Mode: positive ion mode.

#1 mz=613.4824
[67.0549,11] (C5H7+) / [81.0704,18] (C6H9+) / [95.0859,18] (C7H11+) / [109.1015,17] (C8H13+) / [121.1013,11] (C9H13+) / [123.1171,11] (C9H15+) / [133.1012,10] (C10H13+) / [135.1171,12] (C10H15+) / [147.1168,10] (C11H15+) / [159.1166,9] (C12H15+) / [161.1323,9] (C12H17+) / [259.2062,12] (C18H27O+) / [261.2211,17] (C18H29O+) / [335.2575,24] (C21H35O3+) / [337.2741,15] (C21H37O3+) / [521.4374,10] (C36H57O2+) / [595.4715,13] (C39H63O4+) / [613.4825,100] (C39H65O5+ precursor)
ID: Composition C39H65O5+; not identified further. Likely class: Glycerolipids. Observed at 390 s.

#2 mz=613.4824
[67.0549,11] (C5H7+) / [81.0703,15] (C6H9+) / [95.0859,18] (C7H11+) / [109.1016,15] (C8H13+) / [121.1013,8] (C9H13+) / [123.1166,10] (C9H15+) / [133.1011,8] (C10H13+) / [135.1168,12] (C10H15+) / [147.1167,12] (C11H15+) / [149.1324,11] (C11H17+) / [161.1326,9] (C12H17+) / [259.2055,14] (C18H27O+) / [261.2211,17] (C18H29O+) / [333.2425,9] (C21H33O3+) / [335.2579,22] (C21H35O3+) / [337.2725,16] (C21H37O3+) / [595.4701,9] (C39H63O4+) / [613.4823,100] (C39H65O5+ precursor)
ID: Composition C39H65O5+; not identified further. Observed at 381 s.

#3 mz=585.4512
[67.0549,11] (C5H7+) / [81.0704,16] (C6H9+) / [93.0702,9] (C7H9+) / [95.0859,15] (C7H11+) / [109.1015,14] (C8H13+) / [121.1013,13] (C9H13+) / [133.1012,12] (C10H13+) / [135.1169,11] (C10H15+) / [147.1168,12] (C11H15+) / [149.1322,8] (C11H17+) / [161.1320,9] (C12H17+) / [231.1743,8] (C16H23O+) / [261.2202,9] (C18H29O+) / [307.2265,12] (C19H31O3+) / [335.2580,12] (C21H35O3+) / [493.4051,12] (C34H53O2+) / [567.4416,15] (C37H59O4+) / [585.4512,100] (C37H61O5+ precursor)
ID: Composition C37H61O5+; not identified further. Observed at 382 s.

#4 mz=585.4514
[67.0549,10] (C5H7+) / [81.0705,14] (C6H9+) / [93.0704,10] (C7H9+) / [95.0860,17] (C7H11+) / [109.1014,15] (C8H13+) / [119.0857,8] (C9H11+) / [121.1013,15] (C9H13+) / [123.1170,9] (C9H15+) / [133.1013,12] (C10H13+) / [135.1170,14] (C10H15+) / [147.1169,12] (C11H15+) / [173.1322,9] (C13H17+) / [261.2215,10] (C18H29O+) / [307.2266,14] (C19H31O3+) / [335.2585,10] (C21H35O3+) / [493.4046,11] (C34H53O2+) / [567.4395,14] (C37H59O4+) / [585.4513,100] (C37H61O5+ precursor)
ID: Composition C37H61O5+; not identified further. Observed at 379 s.

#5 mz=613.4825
[67.0550,9] (C5H7+) / [81.0704,15] (C6H9+) / [95.0860,16] (C7H11+) / [109.1015,17] (C8H13+) / [121.1017,10] (C9H13+) / [123.1170,9] (C9H15+) / [135.1170,11] (C10H15+) / [147.1171,8] (C11H15+) / [149.1327,10] (C11H17+) / [159.1169,9] (C12H15+) / [161.1323,7] (C12H17+) / [259.2053,10] (C18H27O+) / [261.2211,16] (C18H29O+) / [335.2576,25] (C21H35O3+) / [337.2736,15] (C21H37O3+) / [521.4362,8] (C36H57O2+) / [595.4711,12] (C39H63O4+) / [613.4826,100] (C39H65O5+ precursor)
ID: Composition C39H65O5+; not identified further. Likely class: Glycerolipids. Observed at 391 s.

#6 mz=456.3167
[51.0609,1] / [57.0343,1] / [59.0499,48] (C3H7O+) / [103.0757,16] (C5H11O2+) / [115.0755,4] (C6H11O2+) / [117.0913,9] (C6H13O2+) / [131.0704,100] (C6H11O3+) / [175.1332,3] / [189.1122,5] (C9H17O4+)
ID: Likely formula C21H42O9 ([M+NH4]+, ion C21H46NO9+). Observed at 379 s.
Possible structures for C21H42O9 [M+NH4]+ (probability): CC(O)COC(C)COC(C)COC(C)COC(C)COC(C)COC(C)C(=O)O (in silico), p=15% | CC(O)COC(C)COC(C)COC(C)COC(C)COC(C)COCCC(=O)O, p=5% | none of these, p=80%

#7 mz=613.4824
[67.0550,10] (C5H7+) / [81.0705,15] (C6H9+) / [95.0860,18] (C7H11+) / [109.1014,14] (C8H13+) / [121.1014,11] (C9H13+) / [123.1170,9] (C9H15+) / [135.1168,11] (C10H15+) / [147.1169,10] (C11H15+) / [149.1326,8] (C11H17+) / [159.1173,10] (C12H15+) / [173.1324,7] (C13H17+) / [259.2057,13] (C18H27O+) / [261.2213,16] (C18H29O+) / [333.2423,9] (C21H33O3+) / [335.2583,23] (C21H35O3+) / [337.2739,14] (C21H37O3+) / [595.4720,15] (C39H63O4+) / [613.4824,100] (C39H65O5+ precursor)
ID: Composition C39H65O5+; not identified further. Likely class: Glycerolipids. Observed at 395 s.

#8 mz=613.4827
[67.0550,9] (C5H7+) / [81.0705,15] (C6H9+) / [95.0860,16] (C7H11+) / [109.1015,12] (C8H13+) / [121.1014,9] (C9H13+) / [123.1171,9] (C9H15+) / [135.1167,10] (C10H15+) / [147.1167,10] (C11H15+) / [149.1323,10] (C11H17+) / [159.1166,9] (C12H15+) / [173.1325,9] (C13H17+) / [259.2055,12] (C18H27O+) / [261.2210,19] (C18H29O+) / [333.2441,9] (C21H33O3+) / [335.2578,23] (C21H35O3+) / [337.2739,14] (C21H37O3+) / [595.4729,13] (C39H63O4+) / [613.4827,100] (C39H65O5+ precursor)
ID: Composition C39H65O5+; not identified further. Likely class: Glycerolipids. Observed at 379 s.

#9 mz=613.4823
[67.0549,11] (C5H7+) / [81.0705,15] (C6H9+) / [93.0703,7] (C7H9+) / [95.0860,17] (C7H11+) / [109.1014,14] (C8H13+) / [121.1014,11] (C9H13+) / [123.1170,10] (C9H15+) / [133.1012,9] (C10H13+) / [135.1169,11] (C10H15+) / [147.1169,10] (C11H15+) / [159.1169,9] (C12H15+) / [161.1322,7] (C12H17+) / [259.2058,12] (C18H27O+) / [261.2209,17] (C18H29O+) / [335.2577,23] (C21H35O3+) / [337.2743,13] (C21H37O3+) / [595.4715,14] (C39H63O4+) / [613.4824,100] (C39H65O5+ precursor)
ID: Composition C39H65O5+; not identified further. Likely class: Glycerolipids. Observed at 399 s.

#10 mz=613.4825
[67.0549,10] (C5H7+) / [81.0705,16] (C6H9+) / [95.0859,18] (C7H11+) / [109.1015,14] (C8H13+) / [121.1014,12] (C9H13+) / [123.1170,9] (C9H15+) / [133.1012,8] (C10H13+) / [135.1167,11] (C10H15+) / [147.1171,8] (C11H15+) / [161.1326,9] (C12H17+) / [259.2053,9] (C18H27O+) / [261.2211,17] (C18H29O+) / [333.2421,9] (C21H33O3+) / [335.2578,24] (C21H35O3+) / [337.2742,13] (C21H37O3+) / [521.4367,8] (C36H57O2+) / [595.4713,10] (C39H63O4+) / [613.4825,100] (C39H65O5+ precursor)
ID: Composition C39H65O5+; not identified further. Likely class: Glycerolipids. Observed at 394 s.

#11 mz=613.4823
[67.0550,9] (C5H7+) / [81.0705,17] (C6H9+) / [95.0860,17] (C7H11+) / [107.0859,8] (C8H11+) / [109.1015,15] (C8H13+) / [121.1013,13] (C9H13+) / [123.1171,9] (C9H15+) / [135.1169,11] (C10H15+) / [149.1324,9] (C11H17+) / [159.1171,8] (C12H15+) / [161.1325,11] (C12H17+) / [259.2063,14] (C18H27O+) / [261.2213,18] (C18H29O+) / [335.2577,25] (C21H35O3+) / [337.2743,14] (C21H37O3+) / [521.4335,10] (C36H57O2+) / [595.4714,13] (C39H63O4+) / [613.4825,100] (C39H65O5+ precursor)
ID: Composition C39H65O5+; not identified further. Observed at 401 s.

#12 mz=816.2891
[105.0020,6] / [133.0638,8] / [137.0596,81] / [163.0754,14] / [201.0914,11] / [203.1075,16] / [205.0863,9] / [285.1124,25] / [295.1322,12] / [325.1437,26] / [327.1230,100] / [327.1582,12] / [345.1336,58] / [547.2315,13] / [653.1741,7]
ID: Not annotated. Observed at 388 s.

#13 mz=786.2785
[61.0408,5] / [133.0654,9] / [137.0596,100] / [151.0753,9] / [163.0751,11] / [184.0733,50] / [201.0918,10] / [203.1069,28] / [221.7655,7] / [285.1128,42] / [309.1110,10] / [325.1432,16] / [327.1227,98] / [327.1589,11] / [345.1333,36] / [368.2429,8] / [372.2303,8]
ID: Not annotated. Observed at 387 s.

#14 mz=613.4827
[67.0549,12] (C5H7+) / [81.0704,13] (C6H9+) / [95.0859,18] (C7H11+) / [109.1016,13] (C8H13+) / [121.1015,11] (C9H13+) / [123.1171,11] (C9H15+) / [135.1170,11] (C10H15+) / [147.1167,10] (C11H15+) / [161.1324,10] (C12H17+) / [173.1330,8] (C13H17+) / [259.2059,14] (C18H27O+) / [261.2220,17] (C18H29O+) / [333.2425,9] (C21H33O3+) / [335.2581,26] (C21H35O3+) / [337.2736,15] (C21H37O3+) / [521.4343,9] (C36H57O2+) / [595.4693,13] (C39H63O4+) / [613.4819,100] (C39H65O5+ precursor)
ID: Composition C39H65O5+; not identified further. Observed at 380 s.

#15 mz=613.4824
[67.0550,10] (C5H7+) / [81.0704,18] (C6H9+) / [95.0860,22] (C7H11+) / [107.0858,8] (C8H11+) / [109.1015,18] (C8H13+) / [121.1014,11] (C9H13+) / [123.1171,10] (C9H15+) / [135.1168,10] (C10H15+) / [147.1169,11] (C11H15+) / [149.1322,9] (C11H17+) / [161.1322,8] (C12H17+) / [259.2057,13] (C18H27O+) / [261.2213,18] (C18H29O+) / [335.2582,26] (C21H35O3+) / [337.2744,14] (C21H37O3+) / [521.4349,9] (C36H57O2+) / [595.4719,15] (C39H63O4+) / [613.4823,100] (C39H65O5+ precursor)
ID: Composition C39H65O5+; not identified further. Observed at 393 s.

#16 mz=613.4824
[67.0550,8] (C5H7+) / [81.0704,15] (C6H9+) / [95.0860,14] (C7H11+) / [109.1014,14] (C8H13+) / [121.1014,12] (C9H13+) / [123.1170,9] (C9H15+) / [133.1013,8] (C10H13+) / [135.1169,11] (C10H15+) / [147.1170,9] (C11H15+) / [149.1326,8] (C11H17+) / [259.2055,11] (C18H27O+) / [261.2212,18] (C18H29O+) / [333.2433,8] (C21H33O3+) / [335.2579,21] (C21H35O3+) / [337.2733,15] (C21H37O3+) / [521.4373,8] (C36H57O2+) / [595.4716,15] (C39H63O4+) / [613.4824,100] (C39H65O5+ precursor)
ID: Composition C39H65O5+; not identified further. Observed at 396 s.

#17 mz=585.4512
[67.0550,10] (C5H7+) / [81.0704,17] (C6H9+) / [95.0859,18] (C7H11+) / [109.1014,13] (C8H13+) / [121.1014,15] (C9H13+) / [133.1011,11] (C10H13+) / [135.1168,13] (C10H15+) / [147.1168,13] (C11H15+) / [149.1322,8] (C11H17+) / [173.1325,9] (C13H17+) / [215.1792,10] (C16H23+) / [261.2207,9] (C18H29O+) / [307.2269,13] (C19H31O3+) / [309.2416,8] (C19H33O3+) / [335.2581,12] (C21H35O3+) / [493.4028,12] (C34H53O2+) / [567.4395,16] (C37H59O4+) / [585.4510,100] (C37H61O5+ precursor)
ID: Composition C37H61O5+; not identified further. Likely class: Glycerolipids. Observed at 393 s.

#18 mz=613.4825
[67.0549,9] (C5H7+) / [81.0705,15] (C6H9+) / [95.0859,17] (C7H11+) / [107.0857,8] (C8H11+) / [109.1015,13] (C8H13+) / [121.1015,10] (C9H13+) / [123.1169,10] (C9H15+) / [135.1169,10] (C10H15+) / [147.1167,9] (C11H15+) / [159.1171,9] (C12H15+) / [173.1327,9] (C13H17+) / [259.2057,11] (C18H27O+) / [261.2211,19] (C18H29O+) / [333.2422,10] (C21H33O3+) / [335.2579,25] (C21H35O3+) / [337.2737,14] (C21H37O3+) / [595.4727,14] (C39H63O4+) / [613.4825,100] (C39H65O5+ precursor)
ID: Composition C39H65O5+; not identified further. Observed at 386 s.

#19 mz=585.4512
[67.0549,11] (C5H7+) / [81.0705,15] (C6H9+) / [93.0702,10] (C7H9+) / [95.0860,18] (C7H11+) / [109.1015,11] (C8H13+) / [121.1013,13] (C9H13+) / [123.1171,8] (C9H15+) / [133.1012,12] (C10H13+) / [135.1169,13] (C10H15+) / [147.1166,11] (C11H15+) / [149.1326,9] (C11H17+) / [161.1323,8] (C12H17+) / [261.2213,9] (C18H29O+) / [307.2265,13] (C19H31O3+) / [335.2579,12] (C21H35O3+) / [493.4040,11] (C34H53O2+) / [567.4404,14] (C37H59O4+) / [585.4511,100] (C37H61O5+ precursor)
ID: Composition C37H61O5+; not identified further. Observed at 389 s.

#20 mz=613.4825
[67.0549,12] (C5H7+) / [81.0705,20] (C6H9+) / [95.0860,21] (C7H11+) / [107.0858,10] (C8H11+) / [109.1014,18] (C8H13+) / [121.1012,11] (C9H13+) / [123.1171,11] (C9H15+) / [133.1013,10] (C10H13+) / [135.1169,10] (C10H15+) / [147.1166,11] (C11H15+) / [159.1166,10] (C12H15+) / [161.1323,11] (C12H17+) / [259.2061,13] (C18H27O+) / [261.2211,18] (C18H29O+) / [335.2580,24] (C21H35O3+) / [337.2732,16] (C21H37O3+) / [595.4707,13] (C39H63O4+) / [613.4821,100] (C39H65O5+ precursor)
ID: Composition C39H65O5+; not identified further. Likely class: Glycerolipids. Observed at 385 s.

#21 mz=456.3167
[53.9435,1] / [59.0499,44] (C3H7O+) / [103.0756,13] (C5H11O2+) / [115.0756,5] (C6H11O2+) / [117.0912,5] (C6H13O2+) / [131.0703,100] (C6H11O3+) / [189.1124,6] (C9H17O4+) / [191.1281,2] / [233.1737,1] / [247.1548,2]
ID: Likely formula C21H42O9 ([M+NH4]+, ion C21H46NO9+). Likely class: Organooxygen compounds. Observed at 380 s.
Possible structures for C21H42O9 [M+NH4]+ (probability): CC(O)COC(C)COC(C)COC(C)COC(C)COC(C)COC(C)C(=O)O (in silico), p=15% | CC(O)COC(C)COC(C)COC(C)COC(C)COC(C)COCCC(=O)O, p=5% | none of these, p=80%

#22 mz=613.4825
[67.0550,9] (C5H7+) / [81.0704,18] (C6H9+) / [95.0860,19] (C7H11+) / [109.1015,17] (C8H13+) / [121.1014,13] (C9H13+) / [123.1169,9] (C9H15+) / [135.1169,13] (C10H15+) / [147.1167,9] (C11H15+) / [149.1325,9] (C11H17+) / [161.1323,9] (C12H17+) / [173.1323,9] (C13H17+) / [259.2056,12] (C18H27O+) / [261.2214,19] (C18H29O+) / [335.2577,26] (C21H35O3+) / [337.2736,14] (C21H37O3+) / [521.4331,10] (C36H57O2+) / [595.4711,14] (C39H63O4+) / [613.4822,100] (C39H65O5+ precursor)
ID: Composition C39H65O5+; not identified further. Observed at 398 s.

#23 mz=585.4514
[67.0549,10] (C5H7+) / [81.0704,15] (C6H9+) / [93.0703,9] (C7H9+) / [95.0860,19] (C7H11+) / [109.1015,13] (C8H13+) / [121.1013,15] (C9H13+) / [123.1170,8] (C9H15+) / [133.1011,13] (C10H13+) / [135.1169,15] (C10H15+) / [147.1168,11] (C11H15+) / [173.1323,10] (C13H17+) / [215.1795,9] (C16H23+) / [261.2215,10] (C18H29O+) / [307.2267,11] (C19H31O3+) / [335.2586,12] (C21H35O3+) / [493.4036,10] (C34H53O2+) / [567.4413,14] (C37H59O4+) / [585.4511,100] (C37H61O5+ precursor)
ID: Composition C37H61O5+; not identified further. Observed at 384 s.

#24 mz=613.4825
[67.0549,9] (C5H7+) / [81.0704,14] (C6H9+) / [95.0859,19] (C7H11+) / [109.1015,15] (C8H13+) / [121.1014,10] (C9H13+) / [123.1171,9] (C9H15+) / [135.1169,9] (C10H15+) / [147.1169,8] (C11H15+) / [149.1324,8] (C11H17+) / [161.1327,8] (C12H17+) / [259.2052,12] (C18H27O+) / [261.2206,15] (C18H29O+) / [333.2410,9] (C21H33O3+) / [335.2579,23] (C21H35O3+) / [337.2747,11] (C21H37O3+) / [521.4359,9] (C36H57O2+) / [595.4733,9] (C39H63O4+) / [613.4822,100] (C39H65O5+ precursor)
ID: Composition C39H65O5+; not identified further. Likely class: Glycerolipids. Observed at 382 s.

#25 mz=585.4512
[67.0549,11] (C5H7+) / [81.0704,16] (C6H9+) / [95.0859,17] (C7H11+) / [109.1015,15] (C8H13+) / [121.1014,15] (C9H13+) / [123.1169,9] (C9H15+) / [133.1012,12] (C10H13+) / [135.1167,13] (C10H15+) / [147.1167,10] (C11H15+) / [159.1169,9] (C12H15+) / [173.1326,9] (C13H17+) / [261.2215,9] (C18H29O+) / [307.2276,12] (C19H31O3+) / [309.2420,9] (C19H33O3+) / [335.2580,13] (C21H35O3+) / [493.4044,11] (C34H53O2+) / [567.4390,14] (C37H59O4+) / [585.4512,100] (C37H61O5+ precursor)
ID: Composition C37H61O5+; not identified further. Observed at 386 s.

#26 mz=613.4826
[67.0550,9] (C5H7+) / [81.0705,15] (C6H9+) / [95.0860,17] (C7H11+) / [109.1014,11] (C8H13+) / [121.1013,8] (C9H13+) / [123.1169,8] (C9H15+) / [133.1013,7] (C10H13+) / [135.1170,11] (C10H15+) / [147.1171,8] (C11H15+) / [161.1326,8] (C12H17+) / [173.1324,9] (C13H17+) / [259.2057,12] (C18H27O+) / [261.2208,15] (C18H29O+) / [333.2429,7] (C21H33O3+) / [335.2576,26] (C21H35O3+) / [337.2737,12] (C21H37O3+) / [595.4725,14] (C39H63O4+) / [613.4825,100] (C39H65O5+ precursor)
ID: Composition C39H65O5+; not identified further. Observed at 384 s.

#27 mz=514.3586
[57.0344,1] / [59.0499,44] (C3H7O+) / [99.0802,1] / [101.0967,1] / [103.0757,11] (C5H11O2+) / [115.0757,1] / [117.0912,9] (C6H13O2+) / [131.0703,100] (C6H11O3+) / [175.1330,3] / [189.1118,5] (C9H17O4+) / [201.9925,1] / [247.1533,2] / [305.1941,1]
ID: Likely formula C24H48O10 ([M+NH4]+, ion C24H52NO10+). Observed at 402 s.
Possible structures for C24H48O10 [M+NH4]+ (probability): CC(O)COC(C)COC(C)COC(C)COC(C)COC(C)COC(C)COC(C)C(=O)O (in silico), p=16% | CC(O)COC(C)COC(C)COC(C)C(=O)OC(C)COC(C)COC(C)COC(C)CO, p=8% | CC(O)COC(C)COC(C)COC(C)COC(C)COC(C)COC(C)COCCC(=O)O, p=4% | none of these, p=72%

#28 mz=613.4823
[67.0549,13] (C5H7+) / [81.0704,17] (C6H9+) / [95.0859,20] (C7H11+) / [109.1015,16] (C8H13+) / [121.1014,10] (C9H13+) / [123.1167,10] (C9H15+) / [133.1012,10] (C10H13+) / [135.1169,11] (C10H15+) / [147.1168,9] (C11H15+) / [149.1324,11] (C11H17+) / [159.1169,9] (C12H15+) / [259.2053,14] (C18H27O+) / [261.2214,20] (C18H29O+) / [333.2431,9] (C21H33O3+) / [335.2575,28] (C21H35O3+) / [337.2740,16] (C21H37O3+) / [595.4724,14] (C39H63O4+) / [613.4822,100] (C39H65O5+ precursor)
ID: Composition C39H65O5+; not identified further. Observed at 400 s.

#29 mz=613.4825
[67.0550,8] (C5H7+) / [81.0705,15] (C6H9+) / [95.0860,15] (C7H11+) / [109.1016,14] (C8H13+) / [121.1014,9] (C9H13+) / [123.1170,7] (C9H15+) / [133.1012,9] (C10H13+) / [135.1169,10] (C10H15+) / [149.1322,8] (C11H17+) / [161.1326,7] (C12H17+) / [259.2050,11] (C18H27O+) / [261.2214,12] (C18H29O+) / [333.2427,8] (C21H33O3+) / [335.2579,22] (C21H35O3+) / [337.2742,14] (C21H37O3+) / [521.4349,8] (C36H57O2+) / [595.4714,12] (C39H63O4+) / [613.4826,100] (C39H65O5+ precursor)
ID: Composition C39H65O5+; not identified further. Observed at 389 s.

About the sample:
Source: Clivia miniata
Acquired on: Orbitrap Fusion
Study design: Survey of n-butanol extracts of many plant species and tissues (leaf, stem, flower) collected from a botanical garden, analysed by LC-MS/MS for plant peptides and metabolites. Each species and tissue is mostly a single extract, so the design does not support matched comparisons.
Setting: botanical garden, adult live plants
Material: leaf
Study: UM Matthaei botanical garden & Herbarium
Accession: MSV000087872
